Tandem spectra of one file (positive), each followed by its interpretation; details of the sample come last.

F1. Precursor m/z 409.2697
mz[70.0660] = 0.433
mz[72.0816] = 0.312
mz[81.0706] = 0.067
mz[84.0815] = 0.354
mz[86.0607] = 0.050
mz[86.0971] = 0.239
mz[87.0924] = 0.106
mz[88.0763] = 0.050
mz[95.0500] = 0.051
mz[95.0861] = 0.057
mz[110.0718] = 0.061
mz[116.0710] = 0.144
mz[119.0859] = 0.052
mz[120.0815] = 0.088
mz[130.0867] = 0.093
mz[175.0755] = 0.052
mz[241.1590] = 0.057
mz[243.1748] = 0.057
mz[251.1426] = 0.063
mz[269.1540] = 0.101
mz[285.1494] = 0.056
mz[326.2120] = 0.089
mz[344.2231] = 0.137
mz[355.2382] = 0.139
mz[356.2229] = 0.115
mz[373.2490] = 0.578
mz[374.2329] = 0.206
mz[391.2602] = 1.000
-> Formula only (level 4): C22H36N2O5, [M+H]+. Observed at 579 s.

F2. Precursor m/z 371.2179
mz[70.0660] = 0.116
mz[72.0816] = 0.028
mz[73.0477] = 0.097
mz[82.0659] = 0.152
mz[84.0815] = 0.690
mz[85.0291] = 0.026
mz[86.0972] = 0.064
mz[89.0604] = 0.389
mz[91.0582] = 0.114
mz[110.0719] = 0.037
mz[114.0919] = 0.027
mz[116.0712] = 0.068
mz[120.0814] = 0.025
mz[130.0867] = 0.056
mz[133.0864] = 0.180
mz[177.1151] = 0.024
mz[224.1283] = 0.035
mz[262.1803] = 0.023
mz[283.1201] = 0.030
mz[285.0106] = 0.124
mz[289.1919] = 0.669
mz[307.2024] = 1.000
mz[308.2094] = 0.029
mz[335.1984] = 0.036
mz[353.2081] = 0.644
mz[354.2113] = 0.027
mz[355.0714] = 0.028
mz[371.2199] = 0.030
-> Tentative composition C18H31N2O6+. Observed at 576 s.

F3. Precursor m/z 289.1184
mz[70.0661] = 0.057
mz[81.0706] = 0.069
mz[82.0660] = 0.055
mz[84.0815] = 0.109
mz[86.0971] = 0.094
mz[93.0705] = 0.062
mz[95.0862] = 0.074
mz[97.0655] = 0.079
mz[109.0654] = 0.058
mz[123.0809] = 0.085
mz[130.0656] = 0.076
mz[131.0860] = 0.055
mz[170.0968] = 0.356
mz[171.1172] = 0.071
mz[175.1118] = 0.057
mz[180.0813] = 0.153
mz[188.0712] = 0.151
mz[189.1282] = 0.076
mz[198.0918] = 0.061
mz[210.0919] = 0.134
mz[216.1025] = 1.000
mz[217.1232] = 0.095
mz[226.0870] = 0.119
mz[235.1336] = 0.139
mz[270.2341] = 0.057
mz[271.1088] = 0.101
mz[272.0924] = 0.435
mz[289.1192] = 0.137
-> Ion C15H17N2O4+, likely [M+H]+ of C15H16N2O4; structure open. Observed at 580 s.
Possible structures for C15H16N2O4 [M+H]+ (probability): O=C(O)CCC1NC(C(=O)O)Cc2c1[nH]c1ccccc21, p=0.38; something else, p=0.62

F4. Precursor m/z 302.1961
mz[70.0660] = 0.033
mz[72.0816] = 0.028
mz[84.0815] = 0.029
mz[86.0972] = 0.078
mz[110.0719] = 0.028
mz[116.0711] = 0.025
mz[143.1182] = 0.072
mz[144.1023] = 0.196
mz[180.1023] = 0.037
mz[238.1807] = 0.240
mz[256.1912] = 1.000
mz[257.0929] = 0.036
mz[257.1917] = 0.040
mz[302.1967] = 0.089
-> Ion C15H28NO5+, likely [M+H]+ of C15H27NO5; structure open. Observed at 584 s.

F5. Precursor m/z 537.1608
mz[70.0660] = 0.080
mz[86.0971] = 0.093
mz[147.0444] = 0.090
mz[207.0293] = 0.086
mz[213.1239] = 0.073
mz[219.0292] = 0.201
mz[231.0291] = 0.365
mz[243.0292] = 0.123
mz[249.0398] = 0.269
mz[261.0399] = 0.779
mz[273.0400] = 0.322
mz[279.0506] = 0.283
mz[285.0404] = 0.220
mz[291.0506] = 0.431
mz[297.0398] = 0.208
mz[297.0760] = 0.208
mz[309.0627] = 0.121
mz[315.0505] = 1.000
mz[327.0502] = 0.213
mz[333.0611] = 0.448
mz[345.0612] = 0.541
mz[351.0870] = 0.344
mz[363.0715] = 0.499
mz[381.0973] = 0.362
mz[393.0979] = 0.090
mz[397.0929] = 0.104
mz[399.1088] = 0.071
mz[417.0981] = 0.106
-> Ion C25H29O13+, likely [M+H]+ of C25H28O13; structure open. Observed at 577 s.
Possible structures for C25H28O13 [M+H]+ (probability): O=C1CC(c2ccc(O)cc2)Oc2c1c(O)c(C1OCC(O)C(O)C1O)c(O)c2C1OCC(O)C(O)C1O, p=0.20; something else, p=0.80

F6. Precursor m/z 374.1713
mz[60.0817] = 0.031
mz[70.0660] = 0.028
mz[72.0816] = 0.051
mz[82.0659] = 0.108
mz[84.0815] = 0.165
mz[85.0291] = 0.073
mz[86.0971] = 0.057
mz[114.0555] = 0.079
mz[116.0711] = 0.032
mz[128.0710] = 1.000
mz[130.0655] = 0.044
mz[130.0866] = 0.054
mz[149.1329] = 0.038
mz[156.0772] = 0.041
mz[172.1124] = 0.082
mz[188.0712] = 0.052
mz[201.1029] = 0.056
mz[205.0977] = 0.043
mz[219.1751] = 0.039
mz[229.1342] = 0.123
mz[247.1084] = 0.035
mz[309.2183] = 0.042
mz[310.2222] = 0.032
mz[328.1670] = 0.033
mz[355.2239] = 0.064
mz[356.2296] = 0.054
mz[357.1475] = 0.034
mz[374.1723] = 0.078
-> Ion C19H24N3O5+, likely [M+H]+ of C19H23N3O5; structure open. Class: Carboxylic acids and derivatives. Observed at 583 s.

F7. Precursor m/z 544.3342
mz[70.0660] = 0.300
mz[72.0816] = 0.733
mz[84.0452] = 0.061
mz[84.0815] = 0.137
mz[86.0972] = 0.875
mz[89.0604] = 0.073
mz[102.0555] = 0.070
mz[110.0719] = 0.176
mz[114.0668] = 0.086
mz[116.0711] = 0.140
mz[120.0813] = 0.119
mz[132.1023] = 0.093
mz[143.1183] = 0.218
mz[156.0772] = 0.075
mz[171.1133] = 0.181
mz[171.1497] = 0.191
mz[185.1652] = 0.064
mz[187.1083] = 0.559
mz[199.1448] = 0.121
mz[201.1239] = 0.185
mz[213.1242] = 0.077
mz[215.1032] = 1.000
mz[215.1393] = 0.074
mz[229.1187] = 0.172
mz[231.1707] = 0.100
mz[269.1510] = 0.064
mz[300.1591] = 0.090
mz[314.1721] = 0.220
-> Ion C25H46N5O8+, likely [M+H]+ of C25H45N5O8; structure open. Observed at 584 s.

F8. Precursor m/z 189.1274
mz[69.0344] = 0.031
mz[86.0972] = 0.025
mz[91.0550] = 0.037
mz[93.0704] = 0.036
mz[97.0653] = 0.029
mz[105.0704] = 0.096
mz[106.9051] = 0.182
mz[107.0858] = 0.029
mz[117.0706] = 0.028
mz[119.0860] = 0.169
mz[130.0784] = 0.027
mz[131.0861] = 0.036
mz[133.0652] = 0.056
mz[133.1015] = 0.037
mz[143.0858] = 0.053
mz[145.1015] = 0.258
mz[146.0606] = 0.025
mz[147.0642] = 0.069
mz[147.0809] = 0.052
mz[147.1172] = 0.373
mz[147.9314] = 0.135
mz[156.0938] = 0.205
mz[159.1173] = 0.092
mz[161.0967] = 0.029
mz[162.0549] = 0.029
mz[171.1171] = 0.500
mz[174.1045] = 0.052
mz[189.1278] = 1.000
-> Composition C13H17O+; not identified further. Observed at 576 s.

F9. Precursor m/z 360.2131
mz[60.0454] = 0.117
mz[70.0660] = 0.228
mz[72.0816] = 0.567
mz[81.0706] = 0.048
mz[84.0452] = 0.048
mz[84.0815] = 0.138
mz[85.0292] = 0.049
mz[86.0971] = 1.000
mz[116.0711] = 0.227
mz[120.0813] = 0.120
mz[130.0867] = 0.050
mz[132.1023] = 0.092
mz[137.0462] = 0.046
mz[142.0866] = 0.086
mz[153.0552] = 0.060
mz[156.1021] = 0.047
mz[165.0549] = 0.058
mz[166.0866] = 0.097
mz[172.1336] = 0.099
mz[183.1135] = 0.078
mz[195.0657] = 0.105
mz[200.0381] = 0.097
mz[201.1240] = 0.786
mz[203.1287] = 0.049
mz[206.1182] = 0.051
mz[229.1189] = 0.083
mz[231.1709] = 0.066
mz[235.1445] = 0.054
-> Ion C16H30N3O6+, likely [M+H]+ of C16H29N3O6; structure open. Observed at 575 s.

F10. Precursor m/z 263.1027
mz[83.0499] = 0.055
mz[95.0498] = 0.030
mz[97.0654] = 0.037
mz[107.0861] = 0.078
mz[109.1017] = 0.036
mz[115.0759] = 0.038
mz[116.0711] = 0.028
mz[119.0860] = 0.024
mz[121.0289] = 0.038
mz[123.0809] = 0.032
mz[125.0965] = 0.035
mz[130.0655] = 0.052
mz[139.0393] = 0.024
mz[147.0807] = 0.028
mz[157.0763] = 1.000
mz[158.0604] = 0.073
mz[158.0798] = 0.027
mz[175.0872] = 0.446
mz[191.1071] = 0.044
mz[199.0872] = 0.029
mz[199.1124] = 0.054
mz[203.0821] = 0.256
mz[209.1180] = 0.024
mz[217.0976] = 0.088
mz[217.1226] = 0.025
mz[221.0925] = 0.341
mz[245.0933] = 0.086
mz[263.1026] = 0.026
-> Ion C13H15N2O4+, likely [M+H]+ of C13H14N2O4; structure open. Observed at 581 s.
Possible structures for C13H14N2O4 [M+H]+ (probability): CC(=O)N1C(C(=O)O)CC2(O)c3ccccc3NC12, p=0.23; 2-acetamido-3-(2-oxo-1,3-dihydroindol-3-yl)propanoic acid, CC(=O)NC(CC1C(=O)Nc2ccccc21)C(=O)O, p=0.06; 2-[acetyl(hydroxy)amino]-3-(1H-indol-3-yl)propanoic acid, CC(=O)N(O)C(Cc1c[nH]c2ccccc12)C(=O)O, p=0.03; something else, p=0.68

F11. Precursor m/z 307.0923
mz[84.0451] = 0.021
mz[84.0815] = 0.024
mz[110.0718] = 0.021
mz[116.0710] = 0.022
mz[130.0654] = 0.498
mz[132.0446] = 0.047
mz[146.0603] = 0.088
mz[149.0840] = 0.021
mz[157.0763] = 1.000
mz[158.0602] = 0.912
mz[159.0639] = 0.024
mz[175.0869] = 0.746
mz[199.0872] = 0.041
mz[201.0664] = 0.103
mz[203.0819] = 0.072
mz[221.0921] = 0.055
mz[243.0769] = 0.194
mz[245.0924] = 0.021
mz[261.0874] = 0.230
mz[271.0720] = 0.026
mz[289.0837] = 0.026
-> Ion C14H15N2O6+, likely [M+H]+ of C14H14N2O6; structure open. Observed at 581 s.

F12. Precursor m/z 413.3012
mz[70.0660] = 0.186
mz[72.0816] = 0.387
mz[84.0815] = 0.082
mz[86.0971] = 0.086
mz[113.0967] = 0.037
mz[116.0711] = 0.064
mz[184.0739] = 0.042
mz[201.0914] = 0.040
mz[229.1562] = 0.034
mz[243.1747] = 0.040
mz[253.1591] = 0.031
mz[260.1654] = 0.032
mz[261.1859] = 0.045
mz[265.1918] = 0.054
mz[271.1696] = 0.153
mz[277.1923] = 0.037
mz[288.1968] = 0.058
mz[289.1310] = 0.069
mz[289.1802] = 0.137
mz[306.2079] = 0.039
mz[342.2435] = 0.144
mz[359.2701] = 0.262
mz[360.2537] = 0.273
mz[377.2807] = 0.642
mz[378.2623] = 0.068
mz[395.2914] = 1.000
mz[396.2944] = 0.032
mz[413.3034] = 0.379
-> Ion C22H41N2O5+, likely [M+H]+ of C22H40N2O5; structure open. Observed at 578 s.

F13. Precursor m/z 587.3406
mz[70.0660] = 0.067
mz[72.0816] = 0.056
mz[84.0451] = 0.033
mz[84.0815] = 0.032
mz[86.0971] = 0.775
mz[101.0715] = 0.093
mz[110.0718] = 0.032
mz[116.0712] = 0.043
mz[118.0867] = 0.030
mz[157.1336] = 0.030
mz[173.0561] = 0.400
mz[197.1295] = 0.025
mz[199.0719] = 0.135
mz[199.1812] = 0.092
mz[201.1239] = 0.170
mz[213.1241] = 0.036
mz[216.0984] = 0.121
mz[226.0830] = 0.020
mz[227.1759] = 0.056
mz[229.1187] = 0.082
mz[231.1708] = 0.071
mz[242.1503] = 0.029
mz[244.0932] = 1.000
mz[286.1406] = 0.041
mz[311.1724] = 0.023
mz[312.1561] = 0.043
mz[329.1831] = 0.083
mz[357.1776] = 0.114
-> Ion C26H47N6O9+, likely [M+H]+ of C26H46N6O9; structure open. Class: Carboxylic acids and derivatives. Observed at 580 s.

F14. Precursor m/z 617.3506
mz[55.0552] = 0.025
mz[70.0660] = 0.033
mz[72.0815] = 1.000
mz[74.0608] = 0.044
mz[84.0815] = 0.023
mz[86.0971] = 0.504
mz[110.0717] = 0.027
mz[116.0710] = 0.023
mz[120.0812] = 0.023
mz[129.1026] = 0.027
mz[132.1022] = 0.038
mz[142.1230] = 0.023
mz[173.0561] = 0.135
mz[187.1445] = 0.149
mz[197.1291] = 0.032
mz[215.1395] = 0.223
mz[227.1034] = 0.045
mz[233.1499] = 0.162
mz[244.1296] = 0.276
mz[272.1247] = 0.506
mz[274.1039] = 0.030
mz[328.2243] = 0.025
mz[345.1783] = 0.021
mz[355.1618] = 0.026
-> Composition C27H49N6O10+; not identified further. Observed at 584 s.

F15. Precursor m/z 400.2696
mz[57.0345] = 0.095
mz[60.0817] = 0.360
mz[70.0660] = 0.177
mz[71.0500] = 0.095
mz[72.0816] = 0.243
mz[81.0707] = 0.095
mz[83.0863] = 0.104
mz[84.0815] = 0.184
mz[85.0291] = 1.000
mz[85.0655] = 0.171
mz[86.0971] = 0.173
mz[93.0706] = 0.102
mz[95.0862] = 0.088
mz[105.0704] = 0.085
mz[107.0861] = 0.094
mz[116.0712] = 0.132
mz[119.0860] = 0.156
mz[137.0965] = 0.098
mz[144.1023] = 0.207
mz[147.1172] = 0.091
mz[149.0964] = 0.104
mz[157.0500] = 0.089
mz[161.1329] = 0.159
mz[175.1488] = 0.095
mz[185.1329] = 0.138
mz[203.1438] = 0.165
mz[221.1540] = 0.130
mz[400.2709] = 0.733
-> acylcarnitine; CAR 14:2;O2; C21H37NO6; [M+H]+. Only the carbons, unsaturation and extra oxygens of the chain are known. Observed at 581 s.

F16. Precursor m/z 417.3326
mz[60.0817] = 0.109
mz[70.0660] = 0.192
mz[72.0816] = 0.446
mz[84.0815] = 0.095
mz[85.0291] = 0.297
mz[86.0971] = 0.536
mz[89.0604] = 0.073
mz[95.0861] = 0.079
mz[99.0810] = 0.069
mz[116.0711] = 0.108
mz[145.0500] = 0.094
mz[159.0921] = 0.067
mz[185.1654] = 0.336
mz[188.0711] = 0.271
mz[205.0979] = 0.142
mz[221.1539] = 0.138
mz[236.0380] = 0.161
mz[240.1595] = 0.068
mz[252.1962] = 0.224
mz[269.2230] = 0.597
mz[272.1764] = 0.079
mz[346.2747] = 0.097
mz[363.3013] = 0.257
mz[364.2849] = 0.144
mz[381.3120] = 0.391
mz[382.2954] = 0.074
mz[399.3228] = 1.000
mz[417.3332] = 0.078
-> Ion C22H45N2O5+, likely [M+H]+ of C22H44N2O5; structure open. Observed at 579 s.

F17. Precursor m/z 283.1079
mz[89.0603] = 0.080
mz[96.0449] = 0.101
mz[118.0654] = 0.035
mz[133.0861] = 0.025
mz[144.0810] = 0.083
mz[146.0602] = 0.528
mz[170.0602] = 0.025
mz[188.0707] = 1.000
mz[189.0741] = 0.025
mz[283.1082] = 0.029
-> Composition C16H15N2O3+; not identified further. Observed at 574 s.
Possible structures for C16H15N2O3 [M]+ (probability): O=C(O)C(Cc1c[nH]c2ccccc12)[n+]1cccc(O)c1 (in silico), p=0.23; something else, p=0.77

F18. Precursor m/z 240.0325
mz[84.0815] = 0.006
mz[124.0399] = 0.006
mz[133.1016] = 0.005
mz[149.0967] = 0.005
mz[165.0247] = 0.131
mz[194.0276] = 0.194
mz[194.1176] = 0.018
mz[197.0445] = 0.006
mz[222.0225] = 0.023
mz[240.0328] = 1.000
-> Ion C10H10NO4S+, likely [M+H]+ of C10H9NO4S; structure open. Observed at 586 s.
Possible structures for C10H9NO4S [M+H]+ (probability): 3-(1,3-benzothiazol-6-yl)-2,3-dihydroxypropanoic acid, O=C(O)C(O)C(O)c1ccc2ncsc2c1, p=0.06; 3-(1,3-benzothiazol-2-yl)-2,3-dihydroxypropanoic acid, O=C(O)C(O)C(O)c1nc2ccccc2s1, p=0.05; something else, p=0.89

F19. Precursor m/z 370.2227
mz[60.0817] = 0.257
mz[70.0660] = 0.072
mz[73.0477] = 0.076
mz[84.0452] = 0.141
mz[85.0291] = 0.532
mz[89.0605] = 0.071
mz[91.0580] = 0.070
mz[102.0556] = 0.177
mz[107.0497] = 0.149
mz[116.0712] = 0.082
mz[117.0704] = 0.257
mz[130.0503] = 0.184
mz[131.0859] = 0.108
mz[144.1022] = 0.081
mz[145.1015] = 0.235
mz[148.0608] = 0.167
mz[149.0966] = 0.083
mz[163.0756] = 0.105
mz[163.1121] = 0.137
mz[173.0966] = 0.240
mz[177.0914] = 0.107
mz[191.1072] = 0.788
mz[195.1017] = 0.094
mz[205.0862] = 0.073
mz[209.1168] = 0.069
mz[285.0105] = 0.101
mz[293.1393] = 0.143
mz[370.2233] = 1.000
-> Level 3: CAR 12:3;O2 | C19H31NO6 | [M+H]+. Only the carbons, unsaturation and extra oxygens of the chain are known. Observed at 587 s.

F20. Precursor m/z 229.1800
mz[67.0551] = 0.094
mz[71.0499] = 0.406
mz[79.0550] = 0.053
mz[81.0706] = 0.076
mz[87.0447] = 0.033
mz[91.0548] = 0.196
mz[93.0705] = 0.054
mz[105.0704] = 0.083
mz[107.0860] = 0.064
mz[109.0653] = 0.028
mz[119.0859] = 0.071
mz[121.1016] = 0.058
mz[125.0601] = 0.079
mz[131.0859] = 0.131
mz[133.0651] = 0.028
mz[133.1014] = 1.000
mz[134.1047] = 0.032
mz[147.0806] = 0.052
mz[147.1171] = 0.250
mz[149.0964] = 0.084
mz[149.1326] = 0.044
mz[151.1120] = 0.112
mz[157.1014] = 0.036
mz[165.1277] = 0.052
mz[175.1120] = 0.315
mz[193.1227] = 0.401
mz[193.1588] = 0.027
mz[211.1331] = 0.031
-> Ion C13H25O3+, likely [M+H]+ of C13H24O3; structure open. Observed at 586 s.

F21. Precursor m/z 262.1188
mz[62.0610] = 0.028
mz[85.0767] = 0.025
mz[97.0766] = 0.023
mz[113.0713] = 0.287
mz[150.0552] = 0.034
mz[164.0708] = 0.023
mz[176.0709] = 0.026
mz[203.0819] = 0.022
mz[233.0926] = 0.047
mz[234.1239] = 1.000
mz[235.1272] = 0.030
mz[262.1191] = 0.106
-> Ion C13H16N3O3+, likely [M+H]+ of C13H15N3O3; structure open. Class: Azolidines. Observed at 575 s.

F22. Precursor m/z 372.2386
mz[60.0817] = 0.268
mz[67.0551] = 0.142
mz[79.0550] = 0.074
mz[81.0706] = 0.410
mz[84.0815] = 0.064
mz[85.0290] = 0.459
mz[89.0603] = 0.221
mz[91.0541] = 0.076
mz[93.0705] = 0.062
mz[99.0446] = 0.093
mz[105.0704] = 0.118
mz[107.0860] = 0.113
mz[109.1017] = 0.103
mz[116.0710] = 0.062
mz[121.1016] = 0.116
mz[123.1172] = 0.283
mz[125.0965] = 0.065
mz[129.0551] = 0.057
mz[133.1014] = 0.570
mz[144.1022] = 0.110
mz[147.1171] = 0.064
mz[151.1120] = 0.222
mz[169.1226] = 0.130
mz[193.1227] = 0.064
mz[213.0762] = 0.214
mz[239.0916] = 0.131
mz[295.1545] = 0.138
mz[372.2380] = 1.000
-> CAR 12:2;O2, C19H33NO6, [M+H]+; acylcarnitine by its class-specific fragments. Observed at 572 s.

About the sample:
Species: Mus musculus
Mass spectrometer: Q-Exactive
Study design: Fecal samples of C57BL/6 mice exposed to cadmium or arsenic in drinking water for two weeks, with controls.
Sample metadata: material: feces; strain: C57BL/6; method: nanoLC Q-Exactive positive DDA; time: 2 weeks exposure; medium: drinking water
Data set: Fecal samples of mice exposed to heavy metals
Keywords: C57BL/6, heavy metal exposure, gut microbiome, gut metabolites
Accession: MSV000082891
